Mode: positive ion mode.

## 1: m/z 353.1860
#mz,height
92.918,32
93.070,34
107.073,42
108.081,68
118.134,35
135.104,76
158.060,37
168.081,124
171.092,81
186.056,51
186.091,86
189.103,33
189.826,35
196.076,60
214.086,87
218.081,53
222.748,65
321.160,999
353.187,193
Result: Ion formula C21H25N2O3+; adduct and structure open. Elutes at 2.8 min.
Fragment ions: 108.081 C7H10N+ | 168.081 C12H10N+ | 171.092 C11H11N2+ | 186.056 C11H8NO2+ | 186.091 C12H12NO+ | 196.076 C13H10NO+ | 214.086 C13H12NO2+ | 218.081 C12H12NO3+ | 321.160 C20H21N2O2+ loss of CH4O | 353.187 C21H25N2O3+ precursor

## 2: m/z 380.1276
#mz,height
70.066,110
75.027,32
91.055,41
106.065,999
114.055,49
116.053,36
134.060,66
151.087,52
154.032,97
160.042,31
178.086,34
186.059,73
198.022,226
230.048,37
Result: Likely formula C17H21N3O5S ([M+H]+, ion C17H22N3O5S+). Elutes at 2.9 min.
Ranked candidates for C17H21N3O5S [M+H]+: COC(=O)C(NC(=O)C(N)c1ccccc1)C1NC(C(=O)O)=C(C)CS1 (in silico) (0.07) | COC1(NC(=O)C(N)c2ccccc2)C(=O)N2C(C(=O)O)C(C)(C)SC21 (0.06) | not listed (0.87)
Fragment ions: 70.066 C4H8N+ | 91.055 C7H7+ | 106.065 C7H8N+ | 114.055 C5H8NO2+ | 134.060 C8H8NO+ | 151.087 C8H11N2O+ | 154.032 C7H8NOS+ | 186.059 C8H12NO2S+ | 198.022 C8H8NO3S+

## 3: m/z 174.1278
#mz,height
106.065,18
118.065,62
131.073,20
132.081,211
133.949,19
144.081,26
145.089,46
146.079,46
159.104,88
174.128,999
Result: Putatively 2,2,4-Trimethyl-1,2-dihydroquinoline (C12H15N, [M+H]+): CC1=CC(C)(C)Nc2ccccc21. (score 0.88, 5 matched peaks). Elutes at 3.0 min.
Fragment ions: 118.065 C8H8N+ loss of C4H8 | 132.081 C9H10N+ loss of C3H6 | 144.081 C10H10N+ loss of C2H6 | 145.089 C10H11N+• | 159.104 C11H13N+• | 174.128 C12H16N+ precursor

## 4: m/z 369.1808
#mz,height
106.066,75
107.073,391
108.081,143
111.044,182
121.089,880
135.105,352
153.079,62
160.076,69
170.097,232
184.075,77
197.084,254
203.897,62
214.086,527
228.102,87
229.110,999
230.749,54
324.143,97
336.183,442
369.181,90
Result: Ion formula C21H25N2O4+; adduct and structure open. Elutes at 3.0 min.
Fragment ions: 106.066 C7H8N+ | 107.073 C7H9N+• | 108.081 C7H10N+ | 111.044 C6H7O2+ | 121.089 C8H11N+• | 135.105 C9H13N+• | 160.076 C10H10NO+ | 170.097 C12H12N+ | 197.084 C13H11NO+• | 214.086 C13H12NO2+ | 228.102 C14H14NO2+ | 229.110 C14H15NO2+• | 369.181 C21H25N2O4+ precursor

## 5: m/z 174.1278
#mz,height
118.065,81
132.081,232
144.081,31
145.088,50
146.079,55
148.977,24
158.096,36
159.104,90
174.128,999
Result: [M+H]+, C12H15N, c1cccc2c1C(C)=CC(C)(C)N2, 2,2,4-Trimethyl-1,2-dihydroquinoline [level 2]. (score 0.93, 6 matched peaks). Elutes at 3.1 min.
Fragment ions: 118.065 C8H8N+ loss of C4H8 | 132.081 C9H10N+ loss of C3H6 | 144.081 C10H10N+ loss of C2H6 | 145.088 C10H11N+• | 158.096 C11H12N+ loss of CH4 | 159.104 C11H13N+• | 174.128 C12H16N+ precursor

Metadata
Instrument: Q Exactive HF
Preparation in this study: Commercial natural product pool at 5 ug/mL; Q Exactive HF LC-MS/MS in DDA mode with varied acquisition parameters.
Run details: method: DDA, Top 10; material: commercial natural products pool; dose: 5 ug/mL
Study: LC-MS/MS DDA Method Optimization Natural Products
